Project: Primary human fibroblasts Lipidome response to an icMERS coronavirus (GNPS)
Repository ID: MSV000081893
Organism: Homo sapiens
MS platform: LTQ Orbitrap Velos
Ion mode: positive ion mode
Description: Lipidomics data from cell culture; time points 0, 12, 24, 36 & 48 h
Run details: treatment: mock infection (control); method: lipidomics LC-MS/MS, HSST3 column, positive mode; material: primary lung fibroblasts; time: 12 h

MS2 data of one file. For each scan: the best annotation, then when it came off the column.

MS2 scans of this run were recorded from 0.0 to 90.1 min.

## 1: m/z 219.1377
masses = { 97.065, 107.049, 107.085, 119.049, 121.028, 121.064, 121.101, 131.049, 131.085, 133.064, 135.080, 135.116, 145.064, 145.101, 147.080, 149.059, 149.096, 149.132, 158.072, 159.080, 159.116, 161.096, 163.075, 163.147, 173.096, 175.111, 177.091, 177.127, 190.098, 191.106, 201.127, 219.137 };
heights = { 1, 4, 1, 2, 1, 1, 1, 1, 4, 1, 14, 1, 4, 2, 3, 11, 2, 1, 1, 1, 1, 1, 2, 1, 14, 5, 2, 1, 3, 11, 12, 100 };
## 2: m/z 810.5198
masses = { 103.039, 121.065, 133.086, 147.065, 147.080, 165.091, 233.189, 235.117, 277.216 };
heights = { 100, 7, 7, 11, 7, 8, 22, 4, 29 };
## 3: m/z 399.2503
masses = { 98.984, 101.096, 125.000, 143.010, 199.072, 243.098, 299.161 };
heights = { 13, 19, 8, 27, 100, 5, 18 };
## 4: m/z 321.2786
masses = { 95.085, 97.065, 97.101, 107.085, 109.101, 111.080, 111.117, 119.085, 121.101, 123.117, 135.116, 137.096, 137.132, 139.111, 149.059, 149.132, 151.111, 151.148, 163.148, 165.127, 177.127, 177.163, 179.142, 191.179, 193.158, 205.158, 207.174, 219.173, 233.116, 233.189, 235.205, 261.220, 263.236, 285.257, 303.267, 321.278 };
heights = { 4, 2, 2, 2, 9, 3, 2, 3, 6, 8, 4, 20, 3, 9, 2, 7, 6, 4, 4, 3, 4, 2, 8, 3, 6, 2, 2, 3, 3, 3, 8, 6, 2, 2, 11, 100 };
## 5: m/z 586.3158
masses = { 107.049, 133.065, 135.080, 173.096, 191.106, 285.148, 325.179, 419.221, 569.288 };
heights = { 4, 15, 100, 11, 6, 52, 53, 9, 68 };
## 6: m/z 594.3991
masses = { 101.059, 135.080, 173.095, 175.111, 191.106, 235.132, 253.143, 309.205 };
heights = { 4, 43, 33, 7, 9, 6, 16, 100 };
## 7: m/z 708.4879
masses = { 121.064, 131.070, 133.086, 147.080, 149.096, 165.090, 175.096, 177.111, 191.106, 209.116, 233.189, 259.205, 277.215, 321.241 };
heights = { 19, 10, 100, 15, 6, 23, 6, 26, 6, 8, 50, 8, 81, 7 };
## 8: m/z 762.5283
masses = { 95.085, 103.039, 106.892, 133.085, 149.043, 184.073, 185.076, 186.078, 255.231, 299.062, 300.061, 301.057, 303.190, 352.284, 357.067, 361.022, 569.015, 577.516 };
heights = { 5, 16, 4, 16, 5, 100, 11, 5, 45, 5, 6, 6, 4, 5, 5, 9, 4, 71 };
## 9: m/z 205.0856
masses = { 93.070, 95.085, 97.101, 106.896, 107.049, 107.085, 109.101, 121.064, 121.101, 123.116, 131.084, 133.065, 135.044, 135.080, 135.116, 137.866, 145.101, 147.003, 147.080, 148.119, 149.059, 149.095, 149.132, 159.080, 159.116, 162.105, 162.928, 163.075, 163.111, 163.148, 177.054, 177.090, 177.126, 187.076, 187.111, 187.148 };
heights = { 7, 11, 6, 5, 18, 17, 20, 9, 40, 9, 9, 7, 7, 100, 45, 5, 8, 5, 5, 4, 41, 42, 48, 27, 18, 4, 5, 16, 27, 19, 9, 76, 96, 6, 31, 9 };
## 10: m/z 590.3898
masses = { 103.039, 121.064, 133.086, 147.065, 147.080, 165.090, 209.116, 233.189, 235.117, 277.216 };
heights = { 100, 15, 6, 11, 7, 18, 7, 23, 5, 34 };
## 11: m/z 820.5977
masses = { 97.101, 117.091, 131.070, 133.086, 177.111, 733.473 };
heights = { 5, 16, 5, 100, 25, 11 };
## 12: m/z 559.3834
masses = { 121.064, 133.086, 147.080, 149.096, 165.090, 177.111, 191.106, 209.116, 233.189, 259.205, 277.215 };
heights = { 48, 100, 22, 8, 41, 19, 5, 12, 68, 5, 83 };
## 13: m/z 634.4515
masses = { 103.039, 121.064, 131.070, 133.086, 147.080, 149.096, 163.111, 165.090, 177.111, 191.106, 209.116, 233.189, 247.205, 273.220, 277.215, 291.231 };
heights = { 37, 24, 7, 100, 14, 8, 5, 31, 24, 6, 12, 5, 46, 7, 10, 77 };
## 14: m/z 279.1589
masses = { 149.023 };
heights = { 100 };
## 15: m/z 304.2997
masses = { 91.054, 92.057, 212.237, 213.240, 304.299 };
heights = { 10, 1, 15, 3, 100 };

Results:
1 (219.1377): Ion formula C14H19O2+; adduct and structure open. RT 18.45 min.
Peak assignments: 97.065 = C6H9O+ | 107.049 = C7H7O+ | 107.085 = C8H11+ | 119.049 = C8H7O+ | 121.028 = C7H5O2+ | 121.064 = C8H9O+ | 121.101 = C9H13+ | 131.049 = C9H7O+ | 131.085 = C10H11+ | 133.064 = C9H9O+ | 135.080 = C9H11O+ | 135.116 = C10H15+ | 145.064 = C10H9O+ | 145.101 = C11H13+ | 147.080 = C10H11O+ | 149.059 = C9H9O2+ | 149.096 = C10H13O+ | 149.132 = C11H17+ | 159.080 = C11H11O+ | 159.116 = C12H15+ | 161.096 = C11H13O+ | 163.075 = C10H11O2+ | 163.147 = C12H19+ | 173.096 = C12H13O+ | 175.111 = C12H15O+ | 177.091 = C11H13O2+ | 177.127 = C12H17O+ | 191.106 = C12H15O2+ | 201.127 = C14H17O+ | 219.137 = C14H19O2+ (precursor)
2 (810.5198): Likely formula C40H72O15 ([M+NH4]+, ion C40H76NO15+). Class: Benzene and substituted derivatives. RT 15.46 min.
Ranked candidates for C40H72O15 [M+NH4]+: CCCCCCCCc1ccc(OCCOCCOCCOCCOCCOCCOCCOCCOCCOCCOCCOCCOCC(=O)O)cc1 (0.25) | CC(C)(C)CC(C)(C)c1ccc(OCCOCCOCCOCCOCCOCCOCCOCCOCCOCCOCCOCCOCC(=O)O)cc1 (in silico) (0.13) | other (0.62)
Peak assignments: 103.039 = C4H7O3+ | 121.065 = C8H9O+ | 133.086 = C6H13O3+ | 147.065 = C6H11O4+ | 147.080 = C10H11O+ | 165.091 = C10H13O2+ | 233.189 = C16H25O+ | 235.117 = C10H19O6+ | 277.216 = C18H29O2+
3 (399.2503): Formula C18H39O7P, ion [M+H]+. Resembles Tri(butoxyethyl)phosphate (CCCCOCCOP(=O)(OCCOCCCC)OCCOCCCC) but not peak for peak; possibly an isomer. (Organic phosphoric acids and derivatives). RT 15.43 min.
Peak assignments: 125.000 = C2H6O4P+ | 143.010 = C2H8O5P+ | 199.072 = C6H16O5P+ | 243.098 = C8H20O6P+ | 299.161 = C12H28O6P+
4 (321.2786): Likely formula C21H36O2 ([M+H]+, ion C21H37O2+). RT 16.75 min.
Peak assignments: 95.085 = C7H11+ | 97.065 = C6H9O+ | 97.101 = C7H13+ | 107.085 = C8H11+ | 109.101 = C8H13+ | 111.080 = C7H11O+ | 111.117 = C8H15+ | 119.085 = C9H11+ | 121.101 = C9H13+ | 123.117 = C9H15+ | 135.116 = C10H15+ | 137.096 = C9H13O+ | 137.132 = C10H17+ | 139.111 = C9H15O+ | 149.132 = C11H17+ | 151.111 = C10H15O+ | 151.148 = C11H19+ | 163.148 = C12H19+ | 165.127 = C11H17O+ | 177.127 = C12H17O+ | 177.163 = C13H21+ | 179.142 = C12H19O+ | 191.179 = C14H23+ | 193.158 = C13H21O+ | 205.158 = C14H21O+ | 207.174 = C14H23O+ | 219.173 = C15H23O+ | 233.189 = C16H25O+ | 235.205 = C16H27O+ | 261.220 = C18H29O+ | 263.236 = C18H31O+ | 285.257 = C21H33+ | 303.267 = C21H35O+ | 321.278 = C21H37O2+ (precursor)
5 (586.3158): Ion formula C36H44NO6+; adduct and structure open. Class: Benzene and substituted derivatives. RT 13.97 min.
Peak assignments: 107.049 = C7H7O+ | 133.065 = C9H9O+ | 135.080 = C9H11O+ | 173.096 = C12H13O+ | 191.106 = C12H15O2+ | 285.148 = C18H21O3+ | 325.179 = C21H25O3+ | 419.221 = C27H31O4+ | 569.288 = C36H41O6+
6 (594.3991): Likely formula C33H52O8 ([M+NH4]+, ion C33H56NO8+). Class: Benzene and substituted derivatives. RT 17.21 min.
Ranked candidates for C33H52O8 [M+NH4]+: CCCCOCCOCC(O)COc1ccc(C(C)(C)c2ccc(OCC(O)COCCOCCCC)cc2)cc1 (in silico) (0.21) | other (0.79)
Peak assignments: 101.059 = C5H9O2+ | 135.080 = C9H11O+ | 173.095 = C12H13O+ | 175.111 = C12H15O+ | 191.106 = C12H15O2+ | 235.132 = C14H19O3+ | 253.143 = C14H21O4+ | 309.205 = C18H29O4+
7 (708.4879): Likely formula C36H66O12 ([M+NH4]+, ion C36H70NO12+). RT 14.18 min.
Ranked candidates for C36H66O12 [M+NH4]+: Octoxynol-11, CC(C)(C)CC(C)(C)c1ccc(OCCOCCOCCOCCOCCOCCOCCOCCOCCOCCOCCO)cc1 (0.27) | CCCCCCCCc1ccc(OCCOCCOCCOCCOCCOCCOCCOCCOCCOCCOCCO)cc1 (0.20) | other (0.53)
Peak assignments: 121.064 = C8H9O+ | 131.070 = C6H11O3+ | 133.086 = C6H13O3+ | 147.080 = C10H11O+ | 149.096 = C10H13O+ | 165.090 = C10H13O2+ | 175.096 = C8H15O4+ | 177.111 = C8H17O4+ | 191.106 = C12H15O2+ | 209.116 = C12H17O3+ | 233.189 = C16H25O+ | 259.205 = C18H27O+ | 277.215 = C18H29O2+ | 321.241 = C20H33O3+
8 (762.5283): Lipid: PS 34:1 (C40H76NO10P, [M+H]+). RT 17.88 min.
Peak assignments: 95.085 = C7H11+ | 103.039 = C4H7O3+ | 149.043 = C5H9O5+ | 255.231 = C16H31O2+ | 300.061 = C12H15NO6P+ | 352.284 = C21H38NO3+ | 577.516 = C37H69O4+
9 (205.0856): Ion formula C12H13O3+; adduct and structure open. RT 18.39 min.
Peak assignments: 93.070 = C7H9+ | 107.049 = C7H7O+ | 107.085 = C8H11+ | 121.064 = C8H9O+ | 121.101 = C9H13+ | 131.084 = C10H11+ | 133.065 = C9H9O+ | 135.044 = C8H7O2+ | 135.080 = C9H11O+ | 147.080 = C10H11O+ | 149.059 = C9H9O2+ | 149.095 = C10H13O+ | 159.080 = C11H11O+ | 163.075 = C10H11O2+ | 177.054 = C10H9O3+ | 177.090 = C11H13O2+ | 187.076 = C12H11O2+
10 (590.3898): Likely formula C30H52O10 ([M+NH4]+, ion C30H56NO10+). Class: Benzene and substituted derivatives. RT 16.84 min.
Ranked candidates for C30H52O10 [M+NH4]+: CC(C)(C)CC(C)(C)c1ccc(OCCOCCOCCOCCOCCOCCOCCOCC(=O)O)cc1 (in silico) (0.20) | CCCCCCCCc1ccc(OCCOCCOCCOCCOCCOCCOCCOCC(=O)O)cc1 (0.08) | other (0.72)
Peak assignments: 103.039 = C4H7O3+ | 121.064 = C8H9O+ | 133.086 = C6H13O3+ | 147.065 = C6H11O4+ | 147.080 = C10H11O+ | 165.090 = C10H13O2+ | 209.116 = C12H17O3+ | 233.189 = C16H25O+ | 235.117 = C10H19O6+ | 277.216 = C18H29O2+
11 (820.5977): Likely formula C40H82O15 ([M+NH4]+, ion C40H86NO15+). Class: Organooxygen compounds. RT 18.12 min.
Ranked candidates for C40H82O15 [M+NH4]+: CCCCCCCCCCCCOCCOCCOCCOCCOCCOCCOCCOCCOCCOCCOCCOCCOCCOCCO (0.45) | other (0.55)
Peak assignments: 97.101 = C7H13+ | 117.091 = C6H13O2+ | 131.070 = C6H11O3+ | 133.086 = C6H13O3+ | 177.111 = C8H17O4+
12 (559.3834): Level 3: related to the [M+H]+ ion of Nonoxynol-9, CCCCCCCCCc1ccc(OCCOCCOCCOCCOCCOCCOCCOCCOCCO)cc1, with -C3H6O (-58.0419 Da). Ion C30H55O9+, neutral C30H54O9. Treat the relationship as a lead only. RT 14.99 min.
Peak assignments: 121.064 = C8H9O+ | 133.086 = C6H13O3+ | 147.080 = C10H11O+ | 165.090 = C10H13O2+ | 177.111 = C8H17O4+ | 209.116 = C12H17O3+ | 233.189 = C16H25O+ | 277.215 = C18H29O2+
13 (634.4515): [M+NH4]+ of C33H60O10: Nonoxynol-9, CCCCCCCCCc1ccc(OCCOCCOCCOCCOCCOCCOCCOCCOCCO)cc1, or an isomer much like it. RT 17.64 min.
Ranked candidates for C33H60O10 [M+NH4]+: Nonoxynol-9, CCCCCCCCCc1ccc(OCCOCCOCCOCCOCCOCCOCCOCCOCCO)cc1 (0.24) | CCC(C)CCC(CC)c1ccc(OCCOCCOCCOCCOCCOCCOCCOCCOCCO)cc1 (0.05) | CCCCCCC(C)(C)c1ccc(OCCOCCOCCOCCOCCOCCOCCOCCOCCO)cc1 (0.03) | other (0.68)
Peak assignments: 103.039 = C4H7O3+ | 121.064 = C8H9O+ | 131.070 = C6H11O3+ | 133.086 = C6H13O3+ | 147.080 = C10H11O+ | 149.096 = C10H13O+ | 163.111 = C11H15O+ | 165.090 = C10H13O2+ | 177.111 = C8H17O4+ | 191.106 = C12H15O2+ | 209.116 = C12H17O3+ | 233.189 = C16H25O+ | 247.205 = C17H27O+ | 273.220 = C19H29O+ | 277.215 = C18H29O2+ | 291.231 = C19H31O2+
14 (279.1589): Neutral formula C16H22O4 ([M+H]+); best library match Dibutyl phthalate, SMILES CCCCOC(=O)c1ccccc1C(=O)OCCCC. Isomers are not excluded. RT 16.40 min.
Peak assignments: 149.023 = C8H5O3+
15 (304.2997): [M]+ of C21H38N: Benzododecinium, CCCCCCCCCCCC[N+](C)(C)Cc1ccccc1, or an isomer much like it. Class: Benzene and substituted derivatives. RT 15.78 min.
Ranked candidates for C21H38N [M]+: Benzododecinium, CCCCCCCCCCCC[N+](C)(C)Cc1ccccc1 (0.48) | other (0.52)
Peak assignments: 91.054 = C7H7+ | 212.237 = C14H30N+ | 304.299 = C21H38N+ (precursor)
